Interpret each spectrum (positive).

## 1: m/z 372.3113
100.0759, 3.2; 109.0650, 3.1; 109.1013, 4.5 "C8H13+"; 113.0598, 3.1; 114.0916, 16.2 "C6H12NO+"; 122.0967, 6.9 "C8H12N+"; 123.0807, 7.0 "C8H11O+"; 124.0759, 11.8 "C7H10NO+"; 128.0707, 5.1 "C6H10NO2+"; 140.1070, 5.9 "C8H14NO+"; 142.0864, 5.1 "C7H12NO2+"; 166.1225, 3.7; 318.2794, 17.7 "C21H36NO+ (loss of 3 H2O)"; 326.3058, 6.2 "C20H40NO2+ (loss of CH2O2)"; 336.2902, 20.3 "C21H38NO2+ (loss of 2 H2O)"; 339.3092, 4.6; 354.3009, 100.0 "C21H40NO3+ (loss of H2O)"; 355.3042, 14.1; 372.3114, 77.7 "precursor"
Call: Composition C21H42NO4+; not identified further. RT = 6.0 min

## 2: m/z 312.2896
124.1122, 8.0 "C8H14N+"; 262.2532, 9.3 "C18H32N+ (loss of CH6O2)"; 263.2372, 16.2 "C18H31O+ (loss of CH7NO)"; 276.2689, 5.7 "C19H34N+ (loss of 2 H2O)"; 277.2530, 8.7 "C19H33O+ (loss of H2O + NH3)"; 280.2638, 94.4 "C18H34NO+ (loss of CH4O)"; 281.2672, 10.8; 294.2794, 59.2 "C19H36NO+ (loss of H2O)"; 295.2828, 7.6; 312.2899, 100.0 "precursor"
Call: Composition C19H38NO2+; not identified further. RT = 6.1 min

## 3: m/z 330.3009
100.0758, 4.7 "C5H10NO+"; 118.0863, 3.4; 124.1123, 5.2 "C8H14N+"; 125.0963, 19.7 "C8H13O+"; 276.2690, 10.9 "C19H34N+ (loss of 3 H2O)"; 277.2531, 14.9 "C19H33O+ (loss of 2 H2O + NH3)"; 294.2797, 54.2 "C19H36NO+ (loss of 2 H2O)"; 295.2637, 3.1; 295.2830, 7.5; 311.2776, 5.2; 312.2903, 100.0 "C19H38NO2+ (loss of H2O)"; 313.2936, 13.4
Call: C19H40NO3+; most likely C19H39NO3 as [M+H]+. No structure assigned. RT = 6.1 min

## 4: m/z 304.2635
120.0809, 0.6 "C8H10N+"; 262.2540, 0.8 "C18H32N+ (loss of C2H2O)"; 286.2533, 13.7 "C20H32N+ (loss of H2O)"; 287.2566, 1.6; 304.2639, 100.0 "precursor"
Call: Composition C20H34NO+; not identified further. RT = 6.1 min

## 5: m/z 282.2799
123.0806, 1.9 "C8H11O+"; 124.1123, 1.5 "C8H14N+"; 125.1155, 1.4; 137.0964, 0.7; 263.2565, 2.1; 264.2408, 4.4; 264.2691, 20.4 "C18H34N+ (loss of H2O)"; 265.2444, 0.8; 265.2726, 1.6; 282.2797, 100.0 "precursor"
Call: C18H36NO+; most likely C18H35NO as [M+H]+. No structure assigned. RT = 6.1 min

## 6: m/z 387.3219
105.0701, 47.1 "C8H9+"; 106.0734, 3.3; 113.0596, 3.4; 119.0493, 5.7 "C8H7O+"; 121.0648, 4.2 "C8H9O+"; 123.0805, 5.3 "C8H11O+"; 129.1024, 100.0 "C6H13N2O+"; 130.0865, 30.5 "C6H12NO2+"; 147.1130, 44.6 "C6H15N2O2+"; 277.2531, 3.5; 324.2901, 3.7; 369.3120, 6.8 "C21H41N2O3+ (loss of H2O)"; 370.2953, 4.1 "C21H40NO4+ (loss of NH3)"; 370.3327, 3.7; 387.3223, 76.2 "precursor"
Call: C21H43N2O4+; most likely C21H42N2O4 as [M+H]+. No structure assigned. RT = 6.1 min

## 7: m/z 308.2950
110.0966, 1.5 "C7H12N+"; 124.1123, 0.9; 290.2846, 29.3 "C20H36N+ (loss of H2O)"; 291.2687, 1.3 "C20H35O+ (loss of NH3)"; 291.2880, 2.9; 308.2952, 100.0 "precursor"
Call: Composition C20H38NO+; not identified further. RT = 6.1 min

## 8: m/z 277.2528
105.0702, 1.4 "C8H9+"; 107.0857, 2.4 "C8H11+"; 109.0649, 0.8 "C7H9O+"; 109.1014, 4.8 "C8H13+"; 111.0806, 6.1 "C7H11O+"; 115.0756, 0.9; 119.0858, 2.4 "C9H11+"; 121.1014, 4.0 "C9H13+"; 122.0966, 0.6; 123.0806, 2.1 "C8H11O+"; 123.1171, 1.6 "C9H15+"; 133.1014, 2.6 "C10H13+"; 135.1170, 1.7 "C10H15+"; 137.0963, 16.2 "C9H13O+"; 137.1326, 0.7 "C10H17+"; 138.0996, 0.8; 147.1171, 1.5 "C11H15+"; 149.1327, 0.8 "C11H17+"; 151.1119, 1.3 "C10H15O+"; 161.1329, 0.8 "C12H17+"; 163.1483, 0.5; 175.1484, 0.5; 211.2058, 1.8 "C14H27O+ (loss of C5H6)"; 258.2223, 0.6; 259.2419, 1.0 "C19H31+ (loss of H2O)"; 260.2377, 1.2; 274.2540, 0.5; 277.2532, 100.0 "precursor"
Call: Composition C19H33O+; not identified further. RT = 6.2 min

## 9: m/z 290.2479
118.0653, 8.7 "C8H8N+"; 120.0809, 4.3 "C8H10N+"; 169.0862, 5.1; 272.2377, 100.0 "C19H30N+ (loss of H2O)"; 273.2411, 11.1; 290.2483, 73.4 "precursor"
Call: Composition C19H32NO+; not identified further. RT = 6.2 min

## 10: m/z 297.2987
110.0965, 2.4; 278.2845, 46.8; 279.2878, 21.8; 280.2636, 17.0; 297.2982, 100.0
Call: Unassigned. RT = 6.2 min

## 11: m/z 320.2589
302.2482, 100.0 "C20H32NO+ (loss of H2O)"; 303.2516, 13.8
Call: Composition C20H34NO2+; not identified further. RT = 6.3 min

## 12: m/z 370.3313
124.1123, 5.4 "C8H14N+"; 334.3109, 11.9 "C22H40NO+ (loss of 2 H2O)"; 352.3216, 72.9 "C22H42NO2+ (loss of H2O)"; 353.3249, 10.5; 370.3322, 100.0 "precursor"
Call: C22H44NO3+; most likely C22H43NO3 as [M+H]+. No structure assigned. RT = 6.3 min

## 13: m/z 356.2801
109.1012, 3.2; 113.0597, 3.6; 114.0916, 6.1 "C6H12NO+"; 130.0865, 100.0 "C6H12NO2+"; 263.2373, 15.1 "C18H31O+ (loss of C2H7NO3)"; 292.2637, 3.2; 294.2797, 4.3 "C19H36NO+ (loss of CH2O3)"; 296.2858, 5.5; 320.2592, 8.7 "C20H34NO2+ (loss of 2 H2O)"; 320.2950, 4.2; 324.2903, 19.9; 338.2695, 29.4 "C20H36NO3+ (loss of H2O)"; 338.3050, 11.8; 339.2728, 3.8; 356.2800, 49.0 "precursor"
Call: C20H38NO4+; most likely C20H37NO4 as [M+H]+. No structure assigned. RT = 6.4 min

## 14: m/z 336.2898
115.0756, 3.2; 120.0810, 6.8 "C8H10N+"; 122.0602, 16.4 "C7H8NO+"; 123.0807, 4.7 "C8H11O+"; 277.2532, 6.4 "C19H33O+ (loss of C2H5NO)"; 278.2570, 3.2; 294.2797, 24.9 "C19H36NO+ (loss of C2H2O)"; 295.1155, 4.9; 295.2833, 13.5; 300.2690, 100.0 "C21H34N+ (loss of 2 H2O)"; 301.2725, 9.9; 318.2797, 59.6 "C21H36NO+ (loss of H2O)"; 319.2829, 6.9; 336.2904, 68.0 "precursor"
Call: C21H38NO2+; most likely C21H37NO2 as [M+H]+. No structure assigned. RT = 6.4 min

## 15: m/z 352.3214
101.0598, 0.8; 107.0857, 1.0 "C8H11+"; 109.1013, 1.4 "C8H13+"; 111.1170, 1.2 "C8H15+"; 113.0598, 0.9; 115.0757, 0.7; 121.1014, 2.2 "C9H13+"; 123.0806, 1.4 "C8H11O+"; 123.1169, 1.3 "C9H15+"; 124.1122, 1.0 "C8H14N+"; 131.0704, 0.7; 135.1171, 1.5 "C10H15+"; 137.1326, 1.3 "C10H17+"; 149.1329, 0.8; 163.1484, 1.1 "C12H19+"; 211.2062, 0.7; 219.2115, 2.0 "C16H27+"; 237.2215, 1.0 "C16H29O+"; 276.2693, 0.7; 277.2532, 1.5 "C19H33O+ (loss of C3H9NO)"; 294.2796, 21.9 "C19H36NO+ (loss of C3H6O)"; 310.3115, 0.8; 312.2901, 3.6 "C19H38NO2+ (loss of C3H4)"; 316.2644, 1.3; 334.2747, 1.1; 334.3104, 1.0 "C22H40NO+ (loss of H2O)"; 352.3216, 100.0 "precursor"
Call: Composition C22H42NO2+; not identified further. RT = 6.4 min

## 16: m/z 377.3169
101.0599, 2.5 "C5H9O2+"; 105.0700, 0.5; 107.0856, 0.8 "C8H11+"; 108.0809, 1.5 "C7H10N+"; 109.0649, 0.8 "C7H9O+"; 109.1013, 0.9 "C8H13+"; 111.0807, 2.0 "C7H11O+"; 113.0599, 2.5 "C6H9O2+"; 115.0756, 2.9 "C6H11O2+"; 121.1013, 0.5; 123.0807, 2.7 "C8H11O+"; 124.1122, 0.5; 125.0600, 0.8 "C7H9O2+"; 125.0966, 0.6 "C8H13O+"; 131.0705, 1.5; 137.0962, 1.0 "C9H13O+"; 139.0756, 0.5; 141.0913, 2.2 "C8H13O2+"; 142.0990, 0.8; 149.1077, 14.1 "C9H13N2+"; 152.0711, 4.2 "C8H10NO2+"; 169.0861, 0.6; 180.1022, 0.9 "C10H14NO2+"; 183.1022, 0.6; 307.2264, 0.7; 317.1735, 0.6; 336.2239, 0.7; 341.2966, 0.5; 359.3062, 1.9 "C23H39N2O+ (loss of H2O)"; 377.3170, 100.0 "precursor"
Call: Best ion formula, uncertain: C23H41N2O2+. RT = 6.5 min

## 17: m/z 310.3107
292.3003, 20.9 "C20H38N+ (loss of H2O)"; 293.3035, 2.1; 310.3109, 100.0 "precursor"
Call: Composition C20H40NO+; not identified further. RT = 6.5 min

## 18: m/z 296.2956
109.0650, 0.6; 109.1014, 1.5 "C8H13+"; 110.0966, 0.8 "C7H12N+"; 111.0443, 0.6; 121.1014, 1.5 "C9H13+"; 123.0807, 1.9 "C8H11O+"; 123.1171, 0.6; 124.1125, 1.2 "C8H14N+"; 125.1158, 1.4; 137.0965, 0.8 "C9H13O+"; 255.1218, 0.6; 277.2728, 1.4; 278.2567, 2.7; 278.2849, 19.2 "C19H36N+ (loss of H2O)"; 279.2323, 0.7; 279.2585, 0.8; 279.2879, 1.2; 296.2956, 100.0 "precursor"
Call: Best ion formula, uncertain: C19H38NO+. RT = 6.6 min

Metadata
Sample origin: Streptomyces sp.
Acquired on: Q Exactive
Study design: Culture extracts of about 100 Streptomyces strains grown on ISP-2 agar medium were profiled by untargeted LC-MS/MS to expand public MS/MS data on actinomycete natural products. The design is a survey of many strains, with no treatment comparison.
Extract: methanol
Method: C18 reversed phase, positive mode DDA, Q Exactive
Medium: ISP-2 agar
Time: 14 days
Material: culture extract
Dataset: 100 actinobacteria strains in ISP-2 media
Repository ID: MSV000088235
